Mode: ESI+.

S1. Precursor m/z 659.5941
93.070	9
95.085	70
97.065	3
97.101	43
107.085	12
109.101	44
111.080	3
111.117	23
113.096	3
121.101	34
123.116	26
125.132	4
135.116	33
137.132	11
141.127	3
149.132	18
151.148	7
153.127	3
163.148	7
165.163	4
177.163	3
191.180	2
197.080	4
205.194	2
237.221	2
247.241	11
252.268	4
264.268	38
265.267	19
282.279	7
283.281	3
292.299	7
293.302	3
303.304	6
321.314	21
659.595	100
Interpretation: Best ion formula, uncertain: C43H79O4+. Observed at 3755 s.
Fragment ions: 93.070: C7H9+; 95.085: C7H11+; 97.101: C7H13+; 107.085: C8H11+; 109.101: C8H13+; 111.117: C8H15+; 113.096: C7H13O+; 121.101: C9H13+; 123.116: C9H15+; 125.132: C9H17+; 135.116: C10H15+; 137.132: C10H17+; 141.127: C9H17O+; 149.132: C11H17+; 151.148: C11H19+; 153.127: C10H17O+; 163.148: C12H19+; 165.163: C12H21+; 177.163: C13H21+; 197.080: C10H13O4+; 247.241: C18H31+; 303.304: C22H39+; 321.314: C22H41O+; 659.595: precursor

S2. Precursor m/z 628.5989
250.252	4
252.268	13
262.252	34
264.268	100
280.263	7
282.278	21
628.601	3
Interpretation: Composition C42H78NO2+; not identified further. Observed at 3775 s.
Fragment ions: 252.268: C17H34N+; 262.252: C18H32N+; 264.268: C18H34N+; 280.263: C18H34NO+; 282.278: C18H36NO+; 628.601: precursor

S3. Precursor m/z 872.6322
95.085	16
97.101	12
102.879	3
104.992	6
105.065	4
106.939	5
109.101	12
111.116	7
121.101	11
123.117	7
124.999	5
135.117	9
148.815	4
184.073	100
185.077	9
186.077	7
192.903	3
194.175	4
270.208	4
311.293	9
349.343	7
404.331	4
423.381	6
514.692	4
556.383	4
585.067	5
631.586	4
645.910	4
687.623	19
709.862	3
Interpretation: Ion C48H91NO10P+, likely [M+H]+ of C48H90NO10P; structure open. Observed at 3819 s.
Fragment ions: 95.085: C7H11+; 97.101: C7H13+; 109.101: C8H13+; 111.116: C8H15+; 121.101: C9H13+; 123.117: C9H15+; 124.999: C2H6O4P+; 135.117: C10H15+; 184.073: C5H15NO4P+; 311.293: C20H39O2+; 404.331: C29H42N+; 423.381: C27H51O3+; 687.623: C45H83O4+

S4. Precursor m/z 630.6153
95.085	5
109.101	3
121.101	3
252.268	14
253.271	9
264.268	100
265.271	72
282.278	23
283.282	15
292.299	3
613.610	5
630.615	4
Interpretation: Composition C42H80NO2+; not identified further. Observed at 3862 s.
Fragment ions: 95.085: C7H11+; 252.268: C17H34N+; 264.268: C18H34N+; 282.278: C18H36NO+; 630.615: precursor

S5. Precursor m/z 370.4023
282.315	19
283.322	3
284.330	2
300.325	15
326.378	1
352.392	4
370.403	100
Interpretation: Composition C24H52NO+; not identified further. Observed at 3865 s.
Fragment ions: 282.315: C19H40N+; 284.330: C19H42N+; 300.325: C19H42NO+; 352.392: C24H50N+; 370.403: precursor

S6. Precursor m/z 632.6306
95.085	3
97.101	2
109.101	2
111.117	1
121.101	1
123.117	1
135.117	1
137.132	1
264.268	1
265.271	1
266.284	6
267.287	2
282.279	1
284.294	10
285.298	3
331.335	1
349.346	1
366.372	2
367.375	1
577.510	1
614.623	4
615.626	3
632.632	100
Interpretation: Composition C42H82NO2+; not identified further. Observed at 3916 s.
Fragment ions: 95.085: C7H11+; 97.101: C7H13+; 109.101: C8H13+; 111.117: C8H15+; 121.101: C9H13+; 123.117: C9H15+; 135.117: C10H15+; 137.132: C10H17+; 264.268: C18H34N+; 266.284: C18H36N+; 282.279: C18H36NO+; 284.294: C18H38NO+; 331.335: C24H43+; 349.346: C24H45O+; 366.372: C24H48NO+; 614.623: C42H80NO+; 632.632: precursor

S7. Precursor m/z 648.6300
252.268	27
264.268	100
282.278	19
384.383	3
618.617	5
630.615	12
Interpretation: Ion C42H82NO3+, likely [M+H]+ of C42H81NO3; structure open. Observed at 3928 s.
Fragment ions: 252.268: C17H34N+; 264.268: C18H34N+; 282.278: C18H36NO+; 618.617: C41H80NO2+; 630.615: C42H80NO2+

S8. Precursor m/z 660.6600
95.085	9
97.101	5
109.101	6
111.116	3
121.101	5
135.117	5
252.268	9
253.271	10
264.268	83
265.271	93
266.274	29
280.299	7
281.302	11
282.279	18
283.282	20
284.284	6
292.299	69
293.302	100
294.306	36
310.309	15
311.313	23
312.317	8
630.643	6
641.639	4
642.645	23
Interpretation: [M+H-H2O]+ of Cer 44:1;O2, C44H87NO3 (rule-based lipid annotation). Sum composition; the individual chains are not resolved. Observed at 3963 s.
Fragment ions: 95.085: C7H11+; 97.101: C7H13+; 109.101: C8H13+; 121.101: C9H13+; 135.117: C10H15+; 252.268: C17H34N+; 264.268: C18H34N+; 280.299: C19H38N+; 282.279: C18H36NO+; 292.299: C20H38N+; 310.309: C20H40NO+

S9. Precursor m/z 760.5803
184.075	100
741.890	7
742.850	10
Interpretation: Ion C42H83NO8P+, likely [M+H]+ of C42H82NO8P; structure open. Observed at 4110 s.
Fragment ions: 184.075: C12H10NO+

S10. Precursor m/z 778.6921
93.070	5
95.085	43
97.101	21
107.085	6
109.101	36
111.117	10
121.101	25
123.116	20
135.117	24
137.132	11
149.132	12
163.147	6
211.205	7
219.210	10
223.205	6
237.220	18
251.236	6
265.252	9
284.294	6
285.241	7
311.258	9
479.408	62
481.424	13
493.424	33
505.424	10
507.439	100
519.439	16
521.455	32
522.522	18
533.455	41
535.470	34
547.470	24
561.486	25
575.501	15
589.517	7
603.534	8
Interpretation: [M+NH4]+ of TG 45:2, C48H88O6 (rule-based lipid annotation). Only the total of carbons and double bonds is known. Observed at 4118 s.
Fragment ions: 93.070: C7H9+; 95.085: C7H11+; 97.101: C7H13+; 107.085: C8H11+; 109.101: C8H13+; 111.117: C8H15+; 121.101: C9H13+; 123.116: C9H15+; 135.117: C10H15+; 137.132: C10H17+; 149.132: C11H17+; 163.147: C12H19+; 211.205: C14H27O+; 219.210: C16H27+; 223.205: C15H27O+; 237.220: C16H29O+; 251.236: C17H31O+; 265.252: C18H33O+; 284.294: C18H38NO+; 285.241: C17H33O3+; 311.258: C19H35O3+; 479.408: C30H55O4+; 481.424: C30H57O4+; 493.424: C31H57O4+; 505.424: C32H57O4+; 507.439: C32H59O4+; 519.439: C33H59O4+; 521.455: C33H61O4+; 522.522: C34H68NO2+; 533.455: C34H61O4+; 535.470: C34H63O4+; 547.470: C35H63O4+; 561.486: C36H65O4+; 575.501: C37H67O4+; 589.517: C38H69O4+; 603.534: C39H71O4+

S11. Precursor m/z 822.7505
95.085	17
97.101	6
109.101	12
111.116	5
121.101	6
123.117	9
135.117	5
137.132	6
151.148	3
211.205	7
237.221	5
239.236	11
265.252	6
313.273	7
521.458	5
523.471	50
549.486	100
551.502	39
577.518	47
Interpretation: triacylglycerol; TG 48:1; C51H96O6; [M+NH4]+. Sum composition; the individual chains are not resolved. Observed at 4253 s.
Fragment ions: 95.085: C7H11+; 97.101: C7H13+; 109.101: C8H13+; 111.116: C8H15+; 121.101: C9H13+; 123.117: C9H15+; 135.117: C10H15+; 137.132: C10H17+; 211.205: C14H27O+; 237.221: C16H29O+; 239.236: C16H31O+; 265.252: C18H33O+; 313.273: C19H37O3+; 523.471: C33H63O4+; 549.486: C35H65O4+; 551.502: C35H67O4+; 577.518: C37H69O4+

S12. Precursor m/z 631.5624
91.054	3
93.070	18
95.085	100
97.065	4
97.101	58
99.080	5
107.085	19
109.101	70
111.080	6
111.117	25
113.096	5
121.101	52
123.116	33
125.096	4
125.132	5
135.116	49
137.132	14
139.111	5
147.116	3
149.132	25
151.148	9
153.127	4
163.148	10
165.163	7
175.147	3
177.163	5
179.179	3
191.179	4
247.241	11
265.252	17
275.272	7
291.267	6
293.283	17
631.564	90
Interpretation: Composition C41H75O4+; not identified further. Observed at 4335 s.
Fragment ions: 93.070: C7H9+; 95.085: C7H11+; 97.101: C7H13+; 99.080: C6H11O+; 107.085: C8H11+; 109.101: C8H13+; 111.080: C7H11O+; 111.117: C8H15+; 113.096: C7H13O+; 121.101: C9H13+; 123.116: C9H15+; 125.132: C9H17+; 135.116: C10H15+; 137.132: C10H17+; 139.111: C9H15O+; 149.132: C11H17+; 151.148: C11H19+; 163.148: C12H19+; 165.163: C12H21+; 177.163: C13H21+; 191.179: C14H23+; 247.241: C18H31+; 265.252: C18H33O+; 275.272: C20H35+; 291.267: C20H35O+; 293.283: C20H37O+; 631.564: precursor

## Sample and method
Species: Homo sapiens
Mass spectrometer: LTQ Orbitrap Velos
Material: primary human airway epithelial cells
Time: 24 h
Treatment: icMERS-CoV infection
Method: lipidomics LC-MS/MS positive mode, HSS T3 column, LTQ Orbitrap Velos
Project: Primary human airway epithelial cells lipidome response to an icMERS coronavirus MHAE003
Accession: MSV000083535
